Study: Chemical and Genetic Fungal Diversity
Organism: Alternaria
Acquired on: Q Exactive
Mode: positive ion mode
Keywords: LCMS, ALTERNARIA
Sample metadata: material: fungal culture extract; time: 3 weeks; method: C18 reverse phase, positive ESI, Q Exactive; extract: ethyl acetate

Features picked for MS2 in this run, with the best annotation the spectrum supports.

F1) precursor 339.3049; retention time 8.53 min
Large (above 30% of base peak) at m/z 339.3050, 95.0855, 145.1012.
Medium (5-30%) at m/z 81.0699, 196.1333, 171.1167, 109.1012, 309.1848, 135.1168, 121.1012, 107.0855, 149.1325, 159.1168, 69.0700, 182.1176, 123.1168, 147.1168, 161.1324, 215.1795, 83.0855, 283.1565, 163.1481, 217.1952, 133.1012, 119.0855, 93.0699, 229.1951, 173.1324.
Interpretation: The ion is C25H39+. This ion alone may not settle the call.
Peak assignments: 339.3050 C25H39+ (precursor); 229.1951 C17H25+; 217.1952 C16H25+; 215.1795 C16H23+; 173.1324 C13H17+; 171.1167 C13H15+; 163.1481 C12H19+; 161.1324 C12H17+; 159.1168 C12H15+; 149.1325 C11H17+; 147.1168 C11H15+; 145.1012 C11H13+; 135.1168 C10H15+; 133.1012 C10H13+; 123.1168 C9H15+; 121.1012 C9H13+; 119.0855 C9H11+; 109.1012 C8H13+; 107.0855 C8H11+; 95.0855 C7H11+; 93.0699 C7H9+; 83.0855 C6H11+; 81.0699 C6H9+; 69.0700 C5H9+

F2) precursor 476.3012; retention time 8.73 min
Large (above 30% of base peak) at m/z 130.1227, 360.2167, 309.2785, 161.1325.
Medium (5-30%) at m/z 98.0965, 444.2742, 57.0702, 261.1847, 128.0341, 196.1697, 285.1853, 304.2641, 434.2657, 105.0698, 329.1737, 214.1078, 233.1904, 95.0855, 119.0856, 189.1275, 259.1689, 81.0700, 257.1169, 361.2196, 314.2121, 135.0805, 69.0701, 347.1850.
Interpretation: Likely formula C27H41NO6 ([M+H]+, ion C27H42NO6+).
Peak assignments: 444.2742 C26H38NO5+; 434.2657 C25H38O6+•; 360.2167 C21H30NO4+; 347.1850 C20H27O5+; 329.1737 C20H25O4+; 314.2121 C20H28NO2+; 309.2785 C20H37O2+; 304.2641 C20H34NO+; 285.1853 C19H25O2+; 261.1847 C17H25O2+; 259.1689 C17H23O2+; 257.1169 C16H17O3+; 233.1904 C16H25O+; 214.1078 C10H16NO4+; 196.1697 C12H22NO+; 189.1275 C13H17O+; 161.1325 C12H17+; 135.0805 C9H11O+; 130.1227 C7H16NO+; 128.0341 C5H6NO3+; 119.0856 C9H11+; 105.0698 C8H9+; 98.0965 C6H12N+; 95.0855 C7H11+; 81.0700 C6H9+; 69.0701 C5H9+; 57.0702 C4H9+

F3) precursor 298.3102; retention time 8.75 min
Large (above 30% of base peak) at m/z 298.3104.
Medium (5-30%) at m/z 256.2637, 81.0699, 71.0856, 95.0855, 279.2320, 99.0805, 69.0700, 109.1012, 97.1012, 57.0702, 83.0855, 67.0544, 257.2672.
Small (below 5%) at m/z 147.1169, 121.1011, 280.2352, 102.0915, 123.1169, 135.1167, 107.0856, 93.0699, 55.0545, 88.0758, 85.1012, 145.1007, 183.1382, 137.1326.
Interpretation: The ion is C19H40NO+.
Peak assignments: 298.3104 C19H40NO+ (precursor); 256.2637 C16H34NO+; 137.1326 C10H17+; 135.1167 C10H15+; 123.1169 C9H15+; 121.1011 C9H13+; 109.1012 C8H13+; 107.0856 C8H11+; 102.0915 C5H12NO+; 99.0805 C6H11O+; 97.1012 C7H13+; 95.0855 C7H11+; 93.0699 C7H9+; 88.0758 C4H10NO+; 85.1012 C6H13+; 83.0855 C6H11+; 81.0699 C6H9+; 71.0856 C5H11+; 69.0700 C5H9+; 67.0544 C5H7+; 57.0702 C4H9+; 55.0545 C4H7+
